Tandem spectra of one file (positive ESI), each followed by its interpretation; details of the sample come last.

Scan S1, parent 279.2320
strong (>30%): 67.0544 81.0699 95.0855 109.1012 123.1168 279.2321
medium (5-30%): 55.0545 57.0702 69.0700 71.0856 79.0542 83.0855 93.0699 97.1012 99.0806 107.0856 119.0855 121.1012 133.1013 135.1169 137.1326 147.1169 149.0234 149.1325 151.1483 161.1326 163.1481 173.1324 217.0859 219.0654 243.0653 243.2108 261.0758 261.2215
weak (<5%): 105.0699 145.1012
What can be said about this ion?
Main product ions: 95.0855 C7H11+, 81.0699 C6H9+. Ion formula C18H31O2+; adduct and structure open. tR 6.3 min.

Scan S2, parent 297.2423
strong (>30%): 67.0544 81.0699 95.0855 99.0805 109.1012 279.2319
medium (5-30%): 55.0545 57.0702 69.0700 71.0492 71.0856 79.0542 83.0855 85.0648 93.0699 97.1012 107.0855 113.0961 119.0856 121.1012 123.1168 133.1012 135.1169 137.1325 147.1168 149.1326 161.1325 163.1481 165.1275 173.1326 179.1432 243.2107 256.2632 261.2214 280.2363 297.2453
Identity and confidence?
Fragments: 95.0855 C7H11+, 81.0699 C6H9+. Ion formula C18H33O3+; adduct and structure open. tR 6.3 min.

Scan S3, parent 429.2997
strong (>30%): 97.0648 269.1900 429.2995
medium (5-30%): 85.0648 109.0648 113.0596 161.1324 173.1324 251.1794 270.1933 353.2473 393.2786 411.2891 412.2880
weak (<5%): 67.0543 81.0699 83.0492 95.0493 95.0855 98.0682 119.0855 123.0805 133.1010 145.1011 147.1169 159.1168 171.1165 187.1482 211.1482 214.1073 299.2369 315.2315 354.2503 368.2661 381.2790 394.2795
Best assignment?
Peaks explained: 353.2473 C24H33O2+, 269.1900 C19H25O+, 109.0648 C7H9O+, 97.0648 C6H9O+. Ion formula C27H41O4+; adduct and structure open. Class: Steroids and steroid derivatives. tR 6.3 min.

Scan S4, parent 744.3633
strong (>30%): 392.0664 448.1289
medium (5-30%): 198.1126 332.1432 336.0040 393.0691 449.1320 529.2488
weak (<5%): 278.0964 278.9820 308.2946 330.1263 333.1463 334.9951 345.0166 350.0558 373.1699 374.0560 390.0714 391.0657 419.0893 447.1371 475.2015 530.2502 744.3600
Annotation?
Unknown. tR 6.3 min.

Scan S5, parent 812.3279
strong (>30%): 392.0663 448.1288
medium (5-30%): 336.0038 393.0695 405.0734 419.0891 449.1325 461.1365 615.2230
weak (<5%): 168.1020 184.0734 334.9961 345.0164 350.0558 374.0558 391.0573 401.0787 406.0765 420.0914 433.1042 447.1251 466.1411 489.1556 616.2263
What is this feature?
No annotation. tR 6.3 min.

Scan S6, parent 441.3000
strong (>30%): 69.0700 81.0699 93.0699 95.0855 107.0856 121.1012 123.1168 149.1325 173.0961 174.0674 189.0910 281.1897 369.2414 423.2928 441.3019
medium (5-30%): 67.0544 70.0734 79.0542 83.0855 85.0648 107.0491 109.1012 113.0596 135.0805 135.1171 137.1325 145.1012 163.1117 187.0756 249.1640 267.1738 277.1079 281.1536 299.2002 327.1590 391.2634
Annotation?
Main product ions: 369.2414 C24H33O3+, 281.1897 C20H25O+, 149.1325 C11H17+, 107.0856 C8H11+, 81.0699 C6H9+, 69.0700 C5H9+. Ion formula C28H41O4+; adduct and structure open. tR 6.4 min.

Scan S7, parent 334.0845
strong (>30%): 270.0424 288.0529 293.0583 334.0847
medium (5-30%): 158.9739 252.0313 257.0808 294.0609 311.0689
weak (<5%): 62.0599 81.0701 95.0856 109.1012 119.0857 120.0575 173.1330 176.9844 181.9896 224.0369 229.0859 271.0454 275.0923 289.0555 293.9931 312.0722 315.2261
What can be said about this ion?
Not annotated. tR 6.4 min.

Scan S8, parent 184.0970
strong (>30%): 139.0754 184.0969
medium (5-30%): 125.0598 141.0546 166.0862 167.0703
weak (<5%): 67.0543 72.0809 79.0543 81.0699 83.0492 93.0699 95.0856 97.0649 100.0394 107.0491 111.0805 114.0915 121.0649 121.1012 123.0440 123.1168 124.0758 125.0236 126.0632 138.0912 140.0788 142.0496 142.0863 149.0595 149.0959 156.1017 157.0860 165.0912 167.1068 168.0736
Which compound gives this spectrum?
Fragment formulas: 167.0703 C9H11O3+, 139.0754 C8H11O2+, 125.0598 C7H9O2+. C9H14NO3+; most likely C9H13NO3 as [M+H]+. No structure assigned. tR 6.4 min.
Structure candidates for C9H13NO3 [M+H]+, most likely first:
- 3-Aipta, CC(=O)C1=C(O)C(C(C)C)NC1=O 0.15
- other 0.85

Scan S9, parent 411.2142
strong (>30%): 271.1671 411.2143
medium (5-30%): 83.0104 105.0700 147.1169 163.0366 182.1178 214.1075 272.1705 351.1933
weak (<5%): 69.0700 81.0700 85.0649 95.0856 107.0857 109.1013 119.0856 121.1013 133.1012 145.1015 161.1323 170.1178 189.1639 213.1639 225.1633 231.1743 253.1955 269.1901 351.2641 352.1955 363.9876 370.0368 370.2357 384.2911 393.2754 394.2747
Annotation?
Fragment formulas: 351.1933 C21H28NaO3+, 271.1671 C16H24NaO2+, 163.0366 C7H8NaO3+. C23H32NaO5+; most likely C23H32O5 as [M+Na]+. No structure assigned. tR 6.4 min.
Structure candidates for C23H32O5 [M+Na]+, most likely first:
- Tricycloalternarene b, CC(=O)OCC(C)=CCCC(C)C1=CCC2(C)OC3=C(CC12)C(=O)C(O)CC3 0.11
- other 0.89

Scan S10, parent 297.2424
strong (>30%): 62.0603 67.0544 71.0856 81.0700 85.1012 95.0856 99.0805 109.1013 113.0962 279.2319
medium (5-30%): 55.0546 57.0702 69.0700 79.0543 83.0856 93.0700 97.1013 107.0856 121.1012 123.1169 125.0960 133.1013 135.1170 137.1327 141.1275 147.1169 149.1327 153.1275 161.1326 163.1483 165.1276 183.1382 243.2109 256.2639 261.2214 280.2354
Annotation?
Assigned ions: 279.2319 C18H31O2+, 113.0962 C7H13O+, 109.1013 C8H13+, 95.0856 C7H11+, 81.0700 C6H9+, 67.0544 C5H7+. Ion formula C18H33O3+; adduct and structure open. tR 6.5 min.

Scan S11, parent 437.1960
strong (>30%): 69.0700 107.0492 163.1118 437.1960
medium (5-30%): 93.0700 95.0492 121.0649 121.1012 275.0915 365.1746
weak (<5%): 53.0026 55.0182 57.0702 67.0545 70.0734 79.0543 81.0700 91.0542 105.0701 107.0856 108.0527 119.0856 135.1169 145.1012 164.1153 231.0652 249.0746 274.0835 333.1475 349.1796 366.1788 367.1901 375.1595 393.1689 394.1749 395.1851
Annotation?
Fragment formulas: 163.1118 C11H15O+, 121.0649 C8H9O+, 107.0492 C7H7O+, 69.0700 C5H9+. Tentative composition C26H29O6+. tR 6.5 min.

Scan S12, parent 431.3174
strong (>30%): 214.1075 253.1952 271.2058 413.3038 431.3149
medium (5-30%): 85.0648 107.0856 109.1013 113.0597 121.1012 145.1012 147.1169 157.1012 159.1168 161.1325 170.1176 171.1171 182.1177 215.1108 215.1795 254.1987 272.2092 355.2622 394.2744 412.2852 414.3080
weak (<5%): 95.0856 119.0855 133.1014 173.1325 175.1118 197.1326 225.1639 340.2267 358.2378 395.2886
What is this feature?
Main product ions: 413.3038 C27H41O3+, 271.2058 C19H27O+, 253.1952 C19H25+, 157.1012 C12H13+. C27H43O4+; most likely C27H42O4 as [M+H]+. No structure assigned. Class: Steroids and steroid derivatives. tR 6.5 min.

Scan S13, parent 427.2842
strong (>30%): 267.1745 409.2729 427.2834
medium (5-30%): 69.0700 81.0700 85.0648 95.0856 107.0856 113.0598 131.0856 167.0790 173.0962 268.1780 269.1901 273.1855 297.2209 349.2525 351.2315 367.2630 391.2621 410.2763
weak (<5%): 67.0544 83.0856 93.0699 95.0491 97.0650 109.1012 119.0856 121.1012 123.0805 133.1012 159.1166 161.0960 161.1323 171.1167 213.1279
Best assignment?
Main product ions: 409.2729 C27H37O3+, 367.2630 C25H35O2+, 267.1745 C19H23O+. Ion formula C27H39O4+; adduct and structure open. Class: Steroids and steroid derivatives. tR 6.5 min.

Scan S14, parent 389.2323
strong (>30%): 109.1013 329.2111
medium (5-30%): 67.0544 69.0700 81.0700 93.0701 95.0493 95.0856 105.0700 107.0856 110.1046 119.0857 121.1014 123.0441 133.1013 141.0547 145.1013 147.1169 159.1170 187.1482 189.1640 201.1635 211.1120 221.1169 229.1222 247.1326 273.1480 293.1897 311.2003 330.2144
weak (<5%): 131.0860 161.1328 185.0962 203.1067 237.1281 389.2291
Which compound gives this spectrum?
Fragments: 329.2111 C21H29O3+, 311.2003 C21H27O2+, 109.1013 C8H13+. C23H33O5+; most likely C23H32O5 as [M+H]+. No structure assigned. Class: Prenol lipids. tR 6.5 min.
Structure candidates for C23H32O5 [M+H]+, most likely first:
- Tricycloalternarene b, CC(=O)OCC(C)=CCCC(C)C1=CCC2(C)OC3=C(CC12)C(=O)C(O)CC3 0.11
- CC(=O)OC(C)(C)C=CCC(C)C1=CCC2(C)OC3=C(CC12)C(=O)C(O)CC3 (in silico) 0.04
- CC(=O)OCC(C)=CCCC(C)C1=CCC2(C)OC3=C(CC12)C(=O)CCC3O (in silico) 0.04
- other 0.81

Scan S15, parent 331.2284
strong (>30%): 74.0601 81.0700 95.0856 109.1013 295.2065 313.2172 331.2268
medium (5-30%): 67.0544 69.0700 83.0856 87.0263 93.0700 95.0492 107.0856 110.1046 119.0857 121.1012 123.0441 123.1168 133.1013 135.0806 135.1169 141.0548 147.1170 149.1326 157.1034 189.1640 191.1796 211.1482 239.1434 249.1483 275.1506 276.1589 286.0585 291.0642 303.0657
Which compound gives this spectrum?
Peaks explained: 313.2172 C21H29O2+, 295.2065 C21H27O+, 135.1169 C10H15+, 109.1013 C8H13+, 95.0856 C7H11+, 81.0700 C6H9+. Ion formula C21H31O3+; adduct and structure open. Class: Prenol lipids. tR 6.5 min.

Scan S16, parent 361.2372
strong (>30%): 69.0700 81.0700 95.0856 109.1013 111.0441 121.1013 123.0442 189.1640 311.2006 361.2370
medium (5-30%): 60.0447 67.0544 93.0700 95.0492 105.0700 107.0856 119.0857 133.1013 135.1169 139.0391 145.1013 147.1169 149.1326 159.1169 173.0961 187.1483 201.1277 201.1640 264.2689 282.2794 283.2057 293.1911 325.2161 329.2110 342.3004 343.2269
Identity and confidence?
Peaks explained: 311.2006 C21H27O2+, 189.1640 C14H21+, 109.1013 C8H13+. Ion formula C22H33O4+; adduct and structure open. Class: Prenol lipids. tR 6.5 min.

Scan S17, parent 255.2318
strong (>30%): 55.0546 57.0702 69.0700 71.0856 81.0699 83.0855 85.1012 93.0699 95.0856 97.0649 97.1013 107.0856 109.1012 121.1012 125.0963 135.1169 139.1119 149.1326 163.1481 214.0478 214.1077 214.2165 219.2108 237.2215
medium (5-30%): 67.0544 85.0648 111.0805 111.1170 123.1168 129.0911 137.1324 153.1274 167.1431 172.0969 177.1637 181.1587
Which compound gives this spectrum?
Assigned ions: 83.0855 C6H11+, 57.0702 C4H9+. Ion formula C16H31O2+; adduct and structure open. tR 6.6 min.

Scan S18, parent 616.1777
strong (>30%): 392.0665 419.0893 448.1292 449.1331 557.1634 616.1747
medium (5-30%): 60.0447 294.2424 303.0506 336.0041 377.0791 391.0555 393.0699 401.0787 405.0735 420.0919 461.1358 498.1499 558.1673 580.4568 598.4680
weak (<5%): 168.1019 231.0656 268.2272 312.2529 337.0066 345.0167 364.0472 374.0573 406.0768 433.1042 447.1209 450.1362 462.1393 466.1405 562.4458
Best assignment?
No confident match or formula. tR 6.6 min.

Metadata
Sample origin: Alternaria
MS platform: Q Exactive
Preparation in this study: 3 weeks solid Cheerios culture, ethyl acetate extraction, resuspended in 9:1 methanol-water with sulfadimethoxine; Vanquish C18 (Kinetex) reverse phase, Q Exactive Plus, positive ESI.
Material: fungal culture extract
Method: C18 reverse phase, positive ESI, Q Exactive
Time: 3 weeks
Extract: ethyl acetate
Data set: Chemical and Genetic Fungal Diversity
Keywords: LCMS, ALTERNARIA
